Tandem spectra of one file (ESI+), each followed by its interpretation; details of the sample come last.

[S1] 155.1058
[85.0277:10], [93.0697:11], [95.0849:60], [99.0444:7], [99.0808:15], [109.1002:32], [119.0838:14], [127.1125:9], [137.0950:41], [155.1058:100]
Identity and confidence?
Composition C9H15O2+; not identified further. Confidence 1.00. Elutes at 204 s.
Peaks:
155.1058: precursor
137.0950: C9H13O+ loss of H2O
127.1125: C8H15O+ loss of CO
109.1002: C8H13+ loss of CH2O2
99.0808: C6H11O+ loss of C3H4O
99.0444: C5H7O2+ loss of C4H8
95.0849: C7H11+ loss of C2H4O2
93.0697: C7H9+ loss of C2H6O2
85.0277: C4H5O2+ loss of C5H10

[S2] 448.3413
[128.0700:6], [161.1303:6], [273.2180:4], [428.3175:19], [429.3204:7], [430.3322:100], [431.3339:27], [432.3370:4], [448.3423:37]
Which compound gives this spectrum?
Composition C27H46NO4+; not identified further. Class: Steroids and steroid derivatives. Confidence 1.00. Elutes at 204 s.
Peaks:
448.3423: precursor
430.3322: C27H44NO3+ loss of H2O
128.0700: C6H10NO2+

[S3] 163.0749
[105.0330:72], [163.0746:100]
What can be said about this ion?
Composition C10H11O2+; not identified further. May be an in-source fragment. Confidence 1.00. Elutes at 228 s.
Peaks:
163.0746: precursor
105.0330: C7H5O+ loss of C3H6O

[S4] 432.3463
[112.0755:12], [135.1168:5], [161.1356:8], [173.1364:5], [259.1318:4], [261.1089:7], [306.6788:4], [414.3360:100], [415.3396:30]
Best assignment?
Composition C27H46NO3+; not identified further. Confidence 0.99. Elutes at 231 s.
Peaks:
414.3360: C27H44NO2+ loss of H2O
135.1168: C10H15+
112.0755: C6H10NO+

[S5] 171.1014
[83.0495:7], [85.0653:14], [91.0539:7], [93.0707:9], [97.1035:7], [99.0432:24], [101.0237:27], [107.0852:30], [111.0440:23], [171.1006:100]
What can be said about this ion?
Likely formula C9H14O3 ([M+H]+, ion C9H15O3+). Confidence 0.91. Elutes at 234 s.
Peaks:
171.1006: precursor
111.0440: C6H7O2+ loss of C3H8O
107.0852: C8H11+ loss of CH2O2 + H2O
101.0237: C4H5O3+ loss of C5H10
99.0432: C5H7O2+ loss of C4H8O
93.0707: C7H9+ loss of C2H6O3
91.0539: C7H7+ loss of C2H8O3
85.0653: C5H9O+ loss of C4H6O2
83.0495: C5H7O+ loss of C4H8O2

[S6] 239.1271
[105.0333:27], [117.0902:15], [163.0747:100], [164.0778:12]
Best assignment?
Likely formula C13H18O4 ([M+H]+, ion C13H19O4+). Confidence 1.00. Elutes at 238 s.
Peaks:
163.0747: C10H11O2+ loss of C3H8O2
117.0902: C6H13O2+
105.0333: C7H5O+
Ranked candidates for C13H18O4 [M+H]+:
0.30 1-(2-hydroxypropoxy)propan-2-yl benzoate, CC(O)COCC(C)OC(=O)c1ccccc1
0.12 3-(3-hydroxypropoxy)propyl benzoate, O=C(OCCCOCCCO)c1ccccc1
0.06 2-(2-hydroxypropoxy)propyl benzoate, CC(O)COC(C)COC(=O)c1ccccc1
0.06 1-(1-hydroxypropan-2-yloxy)propan-2-yl benzoate, CC(CO)OCC(C)OC(=O)c1ccccc1
0.03 2-(1-hydroxypropan-2-yloxy)propyl benzoate, CC(CO)OC(C)COC(=O)c1ccccc1
0.43 other

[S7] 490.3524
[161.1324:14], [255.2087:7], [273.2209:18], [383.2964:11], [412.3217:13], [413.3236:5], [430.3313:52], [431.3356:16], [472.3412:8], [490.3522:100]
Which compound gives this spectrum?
Likely formula C29H47NO5 ([M+H]+, ion C29H48NO5+). Confidence 0.94. Elutes at 238 s.
Peaks:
490.3522: precursor
472.3412: C29H46NO4+ loss of H2O
430.3313: C27H44NO3+ loss of C2H4O2
412.3217: C27H42NO2+ loss of C2H6O3
273.2209: C19H29O+
161.1324: C12H17+
Ranked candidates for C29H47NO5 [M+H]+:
0.15 CC(=O)OC1CC(CO)CNC12OC1CC3C4CCC5CC(O)CCC5(C)C4CCC3(C)C1C2C (in silico)
0.03 CC(=O)OC1CCC2(C)C(CCC3C2CCC2(C)C3CC3OC4(NCC(CO)CC4O)C(C)C32)C1 (in silico)
0.82 other

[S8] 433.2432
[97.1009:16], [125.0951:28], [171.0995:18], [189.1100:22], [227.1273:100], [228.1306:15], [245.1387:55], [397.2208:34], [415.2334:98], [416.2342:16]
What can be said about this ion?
Ion formula probably C21H37O9+. Elutes at 251 s.
Peaks:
415.2334: C21H35O8+ loss of H2O
397.2208: C21H33O7+ loss of 2 H2O
245.1387: C12H21O5+
227.1273: C12H19O4+
125.0951: C8H13O+
97.1009: C7H13+

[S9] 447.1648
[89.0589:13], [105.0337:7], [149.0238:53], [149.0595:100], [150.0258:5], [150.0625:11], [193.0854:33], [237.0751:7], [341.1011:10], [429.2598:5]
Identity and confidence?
Likely formula C23H26O9 ([M+H]+, ion C23H27O9+). Confidence 0.92. Elutes at 265 s.
Peaks:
341.1011: C19H17O6+
237.0751: C12H13O5+
193.0854: C11H13O3+
149.0595: C9H9O2+
149.0238: C8H5O3+
105.0337: C7H5O+
89.0589: C4H9O2+
Ranked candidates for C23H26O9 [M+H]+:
0.22 O=C(OCCOCCOC(=O)c1ccccc1C(=O)OCCOCCO)c1ccccc1 (in silico)
0.78 other

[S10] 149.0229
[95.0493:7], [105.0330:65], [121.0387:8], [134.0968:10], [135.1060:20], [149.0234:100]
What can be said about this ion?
Composition C8H5O3+; not identified further. Confidence 0.90. Elutes at 271 s.
Peaks:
149.0234: precursor
105.0330: C7H5O+ loss of CO2

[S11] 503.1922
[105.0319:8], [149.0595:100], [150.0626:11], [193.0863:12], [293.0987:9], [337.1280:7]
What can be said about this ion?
Likely formula C26H30O10 ([M+H]+, ion C26H31O10+). Class: Benzene and substituted derivatives. Confidence 0.99. Elutes at 324 s.
Peaks:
337.1280: C17H21O7+
193.0863: C11H13O3+
149.0595: C9H9O2+
Ranked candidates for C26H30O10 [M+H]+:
0.22 O=C(CCC(=O)OCCOCCOC(=O)c1ccccc1)OCCOCCOC(=O)c1ccccc1 (in silico)
0.78 other

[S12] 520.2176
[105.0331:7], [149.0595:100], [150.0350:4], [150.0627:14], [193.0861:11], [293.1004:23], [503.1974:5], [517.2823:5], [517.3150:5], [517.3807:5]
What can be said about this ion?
Likely formula C26H30O10 ([M+NH4]+, ion C26H34NO10+). Confidence 0.91. Elutes at 324 s.
Peaks:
293.1004: C15H17O6+
193.0861: C11H13O3+
149.0595: C9H9O2+
105.0331: C7H5O+
Ranked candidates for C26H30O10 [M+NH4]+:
0.23 O=C(CCC(=O)OCCOCCOC(=O)c1ccccc1)OCCOCCOC(=O)c1ccccc1 (in silico)
0.77 other

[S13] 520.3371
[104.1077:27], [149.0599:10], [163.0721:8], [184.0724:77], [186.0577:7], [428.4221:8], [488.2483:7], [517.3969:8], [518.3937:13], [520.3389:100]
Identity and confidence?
Level 3: LPC 18:2 | C26H50NO7P | [M+H]+. Elutes at 332 s.
Peaks:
520.3389: precursor
184.0724: C5H15NO4P+
149.0599: C9H9O2+
104.1077: C5H14NO+

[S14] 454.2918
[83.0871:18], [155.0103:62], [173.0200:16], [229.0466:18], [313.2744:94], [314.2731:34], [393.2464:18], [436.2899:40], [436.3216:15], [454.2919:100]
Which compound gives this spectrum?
lysophosphatidylethanolamine; LPE 16:0; C21H44NO7P; [M+H]+. The spectrum gives chain length, not branching or attachment site. Elutes at 341 s.
Peaks:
454.2919: precursor
313.2744: C19H37O3+
229.0466: C6H14O7P+
173.0200: C3H10O6P+
155.0103: C3H8O5P+

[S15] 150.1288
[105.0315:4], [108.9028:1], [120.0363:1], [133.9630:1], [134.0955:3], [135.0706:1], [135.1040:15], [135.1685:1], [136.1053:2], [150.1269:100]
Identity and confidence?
Composition C10H16N+; not identified further. Confidence 0.90. Elutes at 345 s.
Peaks:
150.1269: precursor
135.1040: C9H13N+•
134.0955: C9H12N+ loss of CH4

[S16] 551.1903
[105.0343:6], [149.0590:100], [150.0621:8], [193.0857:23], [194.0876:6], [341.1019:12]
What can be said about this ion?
Likely formula C30H30O10 ([M+H]+, ion C30H31O10+). Confidence 0.98. Elutes at 352 s.
Peaks:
341.1019: C19H17O6+
193.0857: C11H13O3+
149.0590: C9H9O2+
105.0343: C7H5O+
Ranked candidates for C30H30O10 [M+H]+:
0.22 O=C(OCCOCCOC(=O)c1ccccc1C(=O)OCCOCCOC(=O)c1ccccc1)c1ccccc1 (in silico)
0.78 other

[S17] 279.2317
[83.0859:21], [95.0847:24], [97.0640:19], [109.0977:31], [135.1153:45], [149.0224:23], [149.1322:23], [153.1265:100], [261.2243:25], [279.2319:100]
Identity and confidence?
Composition C18H31O2+; not identified further. Confidence 1.00. Elutes at 376 s.
Peaks:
279.2319: precursor
153.1265: C10H17O+
149.1322: C11H17+
97.0640: C6H9O+
95.0847: C7H11+
83.0859: C6H11+

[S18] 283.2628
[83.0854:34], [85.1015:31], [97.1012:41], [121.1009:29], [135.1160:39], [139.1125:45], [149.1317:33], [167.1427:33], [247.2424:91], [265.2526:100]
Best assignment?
Composition C18H35O2+; not identified further. Confidence 1.00. Elutes at 380 s.
Peaks:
265.2526: C18H33O+ loss of H2O
247.2424: C18H31+ loss of 2 H2O
167.1427: C11H19O+
149.1317: C11H17+
139.1125: C9H15O+
135.1160: C10H15+
121.1009: C9H13+
97.1012: C7H13+
85.1015: C6H13+
83.0854: C6H11+

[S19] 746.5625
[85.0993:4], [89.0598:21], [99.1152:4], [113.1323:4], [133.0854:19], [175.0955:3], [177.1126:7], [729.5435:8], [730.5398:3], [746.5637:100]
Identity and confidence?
Likely formula C37H76O13 ([M+NH4]+, ion C37H80NO13+). Confidence 0.94. Elutes at 393 s.
Peaks:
746.5637: precursor
177.1126: C8H17O4+
175.0955: C8H15O4+
133.0854: C6H13O3+
113.1323: C8H17+
89.0598: C4H9O2+
Ranked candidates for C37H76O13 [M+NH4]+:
0.34 CCCCCCCCCCCCCOCCOCCOCCOCCOCCOCCOCCOCCOCCOCCOCCOCCO
0.06 CC(C)CCCCCCCCCCOCCOCCOCCOCCOCCOCCOCCOCCOCCOCCOCCOCCO
0.60 other

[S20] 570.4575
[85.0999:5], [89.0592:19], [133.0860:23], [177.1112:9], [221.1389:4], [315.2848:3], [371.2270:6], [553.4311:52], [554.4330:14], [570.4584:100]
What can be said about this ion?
Likely formula C29H60O9 ([M+NH4]+, ion C29H64NO9+). Confidence 0.96. Elutes at 398 s.
Peaks:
570.4584: precursor
553.4311: C29H61O9+ loss of NH3
371.2270: C16H35O9+
221.1389: C10H21O5+
177.1112: C8H17O4+
133.0860: C6H13O3+
89.0592: C4H9O2+
Ranked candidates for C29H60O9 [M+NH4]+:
0.33 CCCCCCCCCCCCCOCCOCCOCCOCCOCCOCCOCCOCCO
0.07 CC(C)CCCCCCCCCCOCCOCCOCCOCCOCCOCCOCCOCCO
0.60 other

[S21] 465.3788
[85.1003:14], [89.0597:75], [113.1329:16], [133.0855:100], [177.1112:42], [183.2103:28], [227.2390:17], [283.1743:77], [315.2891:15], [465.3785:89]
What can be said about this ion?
Likely formula C25H52O7 ([M+H]+, ion C25H53O7+). Confidence 0.98. Elutes at 399 s.
Peaks:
465.3785: precursor
315.2891: C19H39O3+
283.1743: C12H27O7+
183.2103: C13H27+
113.1329: C8H17+
85.1003: C6H13+
Ranked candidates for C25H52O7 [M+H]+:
0.34 CCCCCCCCCCCCCOCCOCCOCCOCCOCCOCCO
0.13 CC(C)CCCCCCCCCCOCCOCCOCCOCCOCCOCCO
0.53 other

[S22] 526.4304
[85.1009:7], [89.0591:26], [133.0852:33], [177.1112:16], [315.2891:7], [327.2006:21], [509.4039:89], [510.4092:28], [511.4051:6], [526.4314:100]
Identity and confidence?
Likely formula C27H56O8 ([M+NH4]+, ion C27H60NO8+). Confidence 0.92. Elutes at 399 s.
Peaks:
526.4314: precursor
509.4039: C27H57O8+ loss of NH3
327.2006: C14H31O8+
85.1009: C6H13+
Ranked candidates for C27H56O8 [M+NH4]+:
0.23 CCCCCCCCCCCCCOCCOCCOCCOCCOCCOCCOCCO
0.16 CC(C)CCCCCCCCCCOCCOCCOCCOCCOCCOCCOCCO
0.61 other

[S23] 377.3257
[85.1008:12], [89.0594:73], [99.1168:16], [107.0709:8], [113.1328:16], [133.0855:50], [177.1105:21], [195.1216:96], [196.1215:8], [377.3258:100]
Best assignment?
Likely formula C21H44O5 ([M+H]+, ion C21H45O5+). Confidence 0.98. Elutes at 400 s.
Peaks:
377.3258: precursor
195.1216: C8H19O5+
113.1328: C8H17+
107.0709: C4H11O3+
99.1168: C7H15+
85.1008: C6H13+
Ranked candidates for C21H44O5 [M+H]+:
0.43 2-[2-[2-(2-tridecoxyethoxy)ethoxy]ethoxy]ethanol, CCCCCCCCCCCCCOCCOCCOCCOCCO
0.05 2-[2-[2-[2-(11-methyldodecoxy)ethoxy]ethoxy]ethoxy]ethanol, CC(C)CCCCCCCCCCOCCOCCOCCOCCO
0.52 other

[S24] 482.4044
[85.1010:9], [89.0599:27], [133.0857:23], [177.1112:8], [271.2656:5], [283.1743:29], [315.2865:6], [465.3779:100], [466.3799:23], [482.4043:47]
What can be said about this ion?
Likely formula C25H52O7 ([M+NH4]+, ion C25H56NO7+). Confidence 0.90. Elutes at 400 s.
Peaks:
482.4043: precursor
465.3779: C25H53O7+ loss of NH3
283.1743: C12H27O7+
85.1010: C6H13+
Ranked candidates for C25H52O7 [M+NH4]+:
0.33 CCCCCCCCCCCCCOCCOCCOCCOCCOCCOCCO
0.15 CC(C)CCCCCCCCCCOCCOCCOCCOCCOCCOCCO
0.52 other

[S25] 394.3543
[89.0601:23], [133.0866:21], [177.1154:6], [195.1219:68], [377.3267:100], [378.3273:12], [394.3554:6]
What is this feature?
Likely formula C21H44O5 ([M+NH4]+, ion C21H48NO5+). Confidence 0.92. Elutes at 408 s.
Peaks:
394.3554: precursor
377.3267: C21H45O5+ loss of NH3
195.1219: C8H19O5+
Ranked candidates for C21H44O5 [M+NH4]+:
0.26 2-[2-[2-(2-tridecoxyethoxy)ethoxy]ethoxy]ethanol, CCCCCCCCCCCCCOCCOCCOCCOCCO
0.03 2-[2-[2-[2-(11-methyldodecoxy)ethoxy]ethoxy]ethoxy]ethanol, CC(C)CCCCCCCCCCOCCOCCOCCOCCO
0.71 other

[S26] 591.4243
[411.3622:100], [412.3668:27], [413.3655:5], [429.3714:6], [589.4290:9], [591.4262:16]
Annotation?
Likely formula C35H58O7 ([M+H]+, ion C35H59O7+). Confidence 0.94. Elutes at 428 s.
Peaks:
591.4262: precursor
429.3714: C29H49O2+
411.3622: C29H47O+
Ranked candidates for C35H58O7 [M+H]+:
0.47 CCC(CCC(C)C1CCC2C3C(=O)C=C4CC(OC5OC(CO)C(O)C(O)C5O)CCC4(C)C3CCC12C)C(C)C
0.53 other

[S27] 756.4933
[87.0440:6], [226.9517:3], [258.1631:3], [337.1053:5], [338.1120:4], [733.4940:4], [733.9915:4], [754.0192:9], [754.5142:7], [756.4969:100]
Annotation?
Not annotated. Elutes at 521 s.

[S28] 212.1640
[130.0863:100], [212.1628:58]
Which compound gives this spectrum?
Composition C12H22NO2+; not identified further. Confidence 0.98. Elutes at 661 s.
Peaks:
212.1628: precursor
130.0863: C6H12NO2+ loss of C6H10

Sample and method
Organism: Homo sapiens
Acquired on: maXis
Study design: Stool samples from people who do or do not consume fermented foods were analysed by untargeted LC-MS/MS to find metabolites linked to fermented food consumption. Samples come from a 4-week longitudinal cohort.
Run details: material: feces
Study: Danone fermentation study
Accession: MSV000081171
